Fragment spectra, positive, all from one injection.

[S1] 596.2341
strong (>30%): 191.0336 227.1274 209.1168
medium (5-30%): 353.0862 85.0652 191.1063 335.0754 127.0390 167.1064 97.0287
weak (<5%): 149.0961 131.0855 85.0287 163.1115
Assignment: Ion C28H38NO13+, likely [M+NH4]+ of C28H34O13; structure open. Class: Fatty Acyls. Eluted at 5.4 min.

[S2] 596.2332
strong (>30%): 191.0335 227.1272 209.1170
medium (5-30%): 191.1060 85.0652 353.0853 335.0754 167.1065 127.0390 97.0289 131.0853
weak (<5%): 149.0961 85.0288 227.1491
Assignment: Ion C28H38NO13+, likely [M+NH4]+ of C28H34O13; structure open. Class: Fatty Acyls. Eluted at 5.4 min.

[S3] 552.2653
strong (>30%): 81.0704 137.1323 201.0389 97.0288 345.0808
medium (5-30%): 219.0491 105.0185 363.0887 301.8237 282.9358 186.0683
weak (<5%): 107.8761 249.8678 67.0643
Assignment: Fragments: 219.0491 C8H11O7+, 201.0389 C8H9O6+, 137.1323 C10H17+, 105.0185 C3H5O4+, 97.0288 C5H5O2+, 81.0704 C6H9+. Ion C24H42NO13+, likely [M+NH4]+ of C24H38O13; structure open. Eluted at 5.4 min.

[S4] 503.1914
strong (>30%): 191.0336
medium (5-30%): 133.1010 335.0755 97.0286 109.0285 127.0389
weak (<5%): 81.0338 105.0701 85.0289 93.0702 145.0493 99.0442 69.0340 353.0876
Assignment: The ion is C26H31O10+. Eluted at 5.4 min.

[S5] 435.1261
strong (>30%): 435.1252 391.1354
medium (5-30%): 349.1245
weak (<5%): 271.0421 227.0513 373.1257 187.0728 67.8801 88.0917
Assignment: Ion C19H24NaO10+, likely [M+Na]+ of C19H24O10; structure open. Eluted at 5.5 min.
Ranked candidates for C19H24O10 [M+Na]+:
C=CCc1ccc(OC2OC(COC(=O)CC(=O)O)C(O)C(O)C2O)c(OC)c1: 45%
not listed: 55%

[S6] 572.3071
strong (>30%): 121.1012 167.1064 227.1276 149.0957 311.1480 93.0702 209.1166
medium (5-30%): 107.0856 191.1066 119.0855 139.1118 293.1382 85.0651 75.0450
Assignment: Main product ions: 167.1064 C10H15O2+, 121.1012 C9H13+. Ion C28H46NO11+, likely [M+NH4]+ of C28H42O11; structure open. Eluted at 5.5 min.

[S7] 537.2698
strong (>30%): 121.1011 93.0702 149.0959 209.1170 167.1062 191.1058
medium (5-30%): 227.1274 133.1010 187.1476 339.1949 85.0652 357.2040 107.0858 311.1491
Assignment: The ion is C28H41O10+. Eluted at 5.5 min.

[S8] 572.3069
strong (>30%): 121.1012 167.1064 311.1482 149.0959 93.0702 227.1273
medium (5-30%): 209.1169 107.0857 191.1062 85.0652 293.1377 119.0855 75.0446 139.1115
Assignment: Assigned ions: 311.1482 C16H23O6+, 167.1064 C10H15O2+, 149.0959 C10H13O+, 121.1012 C9H13+. Ion C28H46NO11+, likely [M+NH4]+ of C28H42O11; structure open. Eluted at 5.5 min.
Ranked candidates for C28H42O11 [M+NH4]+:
CC(C)(O)C1CC=C(C(=O)OCC2OC(OCCC=CCC3C(=O)CCC3CC(=O)O)C(O)C(O)C2O)CC1: 44%
not listed: 56%

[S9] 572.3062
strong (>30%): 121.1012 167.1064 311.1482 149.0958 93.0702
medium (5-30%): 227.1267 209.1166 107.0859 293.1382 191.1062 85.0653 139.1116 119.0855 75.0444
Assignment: Ion C28H46NO11+, likely [M+NH4]+ of C28H42O11; structure open. Eluted at 5.6 min.

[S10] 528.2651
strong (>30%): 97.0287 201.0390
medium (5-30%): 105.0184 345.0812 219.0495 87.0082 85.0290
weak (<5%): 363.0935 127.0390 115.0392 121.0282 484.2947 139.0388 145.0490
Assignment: Ion C22H42NO13+, likely [M+NH4]+ of C22H38O13; structure open. Eluted at 5.6 min.

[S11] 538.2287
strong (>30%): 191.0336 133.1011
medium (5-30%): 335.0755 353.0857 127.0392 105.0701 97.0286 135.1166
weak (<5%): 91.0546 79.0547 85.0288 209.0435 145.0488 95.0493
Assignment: Ion C26H36NO11+, likely [M+NH4]+ of C26H32O11; structure open. Eluted at 5.6 min.

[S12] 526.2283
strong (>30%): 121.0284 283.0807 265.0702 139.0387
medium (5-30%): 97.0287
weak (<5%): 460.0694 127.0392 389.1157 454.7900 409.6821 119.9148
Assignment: Ion C25H36NO11+, likely [M+NH4]+ of C25H32O11; structure open. Class: Fatty Acyls. Eluted at 5.6 min.
Ranked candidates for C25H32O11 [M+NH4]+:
O=C(O)CC1CCC(=O)C1CC=CCCOC1OC(COC(=O)c2ccc(O)cc2)C(O)C(O)C1O (in silico): 19%
not listed: 81%

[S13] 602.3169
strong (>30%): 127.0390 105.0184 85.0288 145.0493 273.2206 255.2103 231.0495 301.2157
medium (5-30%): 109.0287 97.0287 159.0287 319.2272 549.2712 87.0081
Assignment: Peaks explained: 127.0390 C6H7O3+, 105.0184 C3H5O4+, 85.0288 C4H5O2+. Ion C29H48NO12+, likely [M+NH4]+ of C29H44O12; structure open. Eluted at 5.6 min.

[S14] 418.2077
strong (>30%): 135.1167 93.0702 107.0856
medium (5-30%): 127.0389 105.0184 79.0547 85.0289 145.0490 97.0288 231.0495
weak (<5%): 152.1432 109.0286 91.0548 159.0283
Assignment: Ion C19H32NO9+, likely [M+NH4]+ of C19H28O9; structure open. Class: Prenol lipids. Eluted at 5.7 min.

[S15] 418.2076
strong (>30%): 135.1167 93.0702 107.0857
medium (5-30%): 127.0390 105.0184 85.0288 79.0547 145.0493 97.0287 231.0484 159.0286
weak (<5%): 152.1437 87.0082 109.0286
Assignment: Ion C19H32NO9+, likely [M+NH4]+ of C19H28O9; structure open. Class: Prenol lipids. Eluted at 5.7 min.

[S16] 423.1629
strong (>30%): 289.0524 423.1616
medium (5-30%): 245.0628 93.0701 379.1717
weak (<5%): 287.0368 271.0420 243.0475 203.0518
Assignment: Ion C19H28NaO9+, likely [M+Na]+ of C19H28O9; structure open. Eluted at 5.7 min.

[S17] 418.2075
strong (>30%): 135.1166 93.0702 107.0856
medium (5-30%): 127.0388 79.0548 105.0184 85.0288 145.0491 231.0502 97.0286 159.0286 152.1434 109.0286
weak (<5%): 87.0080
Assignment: Fragment formulas: 135.1166 C10H15+, 93.0702 C7H9+. Ion C19H32NO9+, likely [M+NH4]+ of C19H28O9; structure open. Class: Prenol lipids. Eluted at 5.7 min.

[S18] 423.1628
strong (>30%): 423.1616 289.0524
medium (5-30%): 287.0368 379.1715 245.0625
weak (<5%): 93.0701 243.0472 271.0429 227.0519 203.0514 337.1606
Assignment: Ion C19H28NaO9+, likely [M+Na]+ of C19H28O9; structure open. Class: Prenol lipids. Eluted at 5.7 min.

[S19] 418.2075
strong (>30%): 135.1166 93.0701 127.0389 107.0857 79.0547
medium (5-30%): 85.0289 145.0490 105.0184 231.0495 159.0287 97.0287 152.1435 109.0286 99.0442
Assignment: Fragment formulas: 135.1166 C10H15+, 127.0389 C6H7O3+, 93.0701 C7H9+. Ion C19H32NO9+, likely [M+NH4]+ of C19H28O9; structure open. Eluted at 5.8 min.

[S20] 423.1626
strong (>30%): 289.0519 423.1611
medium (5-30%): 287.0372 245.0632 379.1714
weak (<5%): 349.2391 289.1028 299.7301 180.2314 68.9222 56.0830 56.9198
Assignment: Ion C19H28NaO9+, likely [M+Na]+ of C19H28O9; structure open. Class: Prenol lipids. Eluted at 5.8 min.

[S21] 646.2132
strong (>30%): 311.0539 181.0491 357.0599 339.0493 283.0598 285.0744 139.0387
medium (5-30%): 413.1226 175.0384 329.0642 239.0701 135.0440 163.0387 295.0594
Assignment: The ion is C31H36NO14+. Another ion of the same compound would help confirm this. Eluted at 5.8 min.

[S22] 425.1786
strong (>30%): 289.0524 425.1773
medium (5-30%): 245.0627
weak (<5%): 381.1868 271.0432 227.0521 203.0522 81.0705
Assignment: Ion C19H30NaO9+, likely [M+Na]+ of C19H30O9; structure open. Eluted at 5.8 min.
Ranked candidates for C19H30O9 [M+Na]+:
C=CC(C)(CCC=C(C)C)OC1OC(COC(=O)CC(=O)O)C(O)C(O)C1O: 30%
CC(C)=CCCC(C)=CCOC1OC(COC(=O)CC(=O)O)C(O)C(O)C1O: 26%
not listed: 44%

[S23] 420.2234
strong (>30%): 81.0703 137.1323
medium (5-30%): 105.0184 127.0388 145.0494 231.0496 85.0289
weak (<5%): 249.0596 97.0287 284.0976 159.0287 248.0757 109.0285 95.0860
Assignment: Ion C19H34NO9+, likely [M+NH4]+ of C19H30O9; structure open. Eluted at 5.8 min.
Ranked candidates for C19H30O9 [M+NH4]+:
C=CC(C)(CCC=C(C)C)OC1OC(COC(=O)CC(=O)O)C(O)C(O)C1O: 44%
CC(C)=CCCC(C)=CCOC1OC(COC(=O)CC(=O)O)C(O)C(O)C1O: 33%
not listed: 23%

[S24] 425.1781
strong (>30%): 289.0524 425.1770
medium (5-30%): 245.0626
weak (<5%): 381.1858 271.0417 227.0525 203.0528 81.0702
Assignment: Ion C19H30NaO9+, likely [M+Na]+ of C19H30O9; structure open. Eluted at 5.9 min.
Ranked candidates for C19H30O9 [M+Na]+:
C=CC(C)(CCC=C(C)C)OC1OC(COC(=O)CC(=O)O)C(O)C(O)C1O: 30%
CC(C)=CCCC(C)=CCOC1OC(COC(=O)CC(=O)O)C(O)C(O)C1O: 26%
not listed: 44%

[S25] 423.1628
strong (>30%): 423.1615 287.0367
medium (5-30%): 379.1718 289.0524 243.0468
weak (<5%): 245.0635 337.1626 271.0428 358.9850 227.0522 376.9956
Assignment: Ion C19H28NaO9+, likely [M+Na]+ of C19H28O9; structure open. Eluted at 5.9 min.

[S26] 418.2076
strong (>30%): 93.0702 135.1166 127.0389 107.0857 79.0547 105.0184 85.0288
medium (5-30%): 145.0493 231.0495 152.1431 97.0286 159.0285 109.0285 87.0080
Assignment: Ion C19H32NO9+, likely [M+NH4]+ of C19H28O9; structure open. Class: Prenol lipids. Eluted at 5.9 min.

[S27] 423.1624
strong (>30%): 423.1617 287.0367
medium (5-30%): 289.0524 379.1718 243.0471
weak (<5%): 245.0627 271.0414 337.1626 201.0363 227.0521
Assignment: Ion C19H28NaO9+, likely [M+Na]+ of C19H28O9; structure open. Eluted at 5.9 min.

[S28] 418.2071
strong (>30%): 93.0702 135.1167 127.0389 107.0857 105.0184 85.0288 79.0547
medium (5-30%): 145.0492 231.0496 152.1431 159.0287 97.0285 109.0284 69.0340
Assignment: Fragments: 135.1167 C10H15+, 93.0702 C7H9+. Ion C19H32NO9+, likely [M+NH4]+ of C19H28O9; structure open. Class: Prenol lipids. Eluted at 5.9 min.

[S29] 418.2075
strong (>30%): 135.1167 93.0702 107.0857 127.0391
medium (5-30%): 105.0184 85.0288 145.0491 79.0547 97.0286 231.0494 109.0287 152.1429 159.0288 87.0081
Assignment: Assigned ions: 135.1167 C10H15+, 127.0391 C6H7O3+, 107.0857 C8H11+, 105.0184 C3H5O4+, 93.0702 C7H9+, 85.0288 C4H5O2+. Ion C19H32NO9+, likely [M+NH4]+ of C19H28O9; structure open. Class: Prenol lipids. Eluted at 5.9 min.

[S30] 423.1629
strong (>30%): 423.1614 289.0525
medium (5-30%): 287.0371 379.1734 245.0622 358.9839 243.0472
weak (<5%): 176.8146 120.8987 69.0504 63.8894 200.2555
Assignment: Ion C19H28NaO9+, likely [M+Na]+ of C19H28O9; structure open. Eluted at 5.9 min.

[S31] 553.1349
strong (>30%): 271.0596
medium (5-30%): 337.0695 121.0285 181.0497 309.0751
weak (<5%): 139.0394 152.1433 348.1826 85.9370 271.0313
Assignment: Ion C28H25O12+, likely [M+H]+ of C28H24O12; structure open. Class: Flavonoids. Eluted at 5.9 min.
Ranked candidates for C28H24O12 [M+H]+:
O=C(OCC1OC(Oc2cc(O)c3c(=O)cc(-c4ccc(O)cc4)oc3c2)C(O)C(O)C1O)c1ccc(O)cc1 (in silico): 22%
not listed: 78%

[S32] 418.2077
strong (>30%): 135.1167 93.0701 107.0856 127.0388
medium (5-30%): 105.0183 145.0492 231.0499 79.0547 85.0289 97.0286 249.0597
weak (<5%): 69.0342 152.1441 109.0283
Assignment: Ion C19H32NO9+, likely [M+NH4]+ of C19H28O9; structure open. Eluted at 5.9 min.

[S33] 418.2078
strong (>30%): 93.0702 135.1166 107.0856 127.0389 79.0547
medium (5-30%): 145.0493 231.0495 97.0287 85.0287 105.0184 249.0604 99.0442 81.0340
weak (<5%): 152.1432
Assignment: Main product ions: 145.0493 C6H9O4+, 135.1166 C10H15+, 127.0389 C6H7O3+, 107.0856 C8H11+, 93.0702 C7H9+, 79.0547 C6H7+. Ion C19H32NO9+, likely [M+NH4]+ of C19H28O9; structure open. Eluted at 6.0 min.

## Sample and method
Sample origin: Plectranthus bipinnatus
Acquired on: Orbitrap Fusion
Sample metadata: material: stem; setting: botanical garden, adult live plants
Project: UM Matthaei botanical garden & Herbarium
Tags: Plant peptides
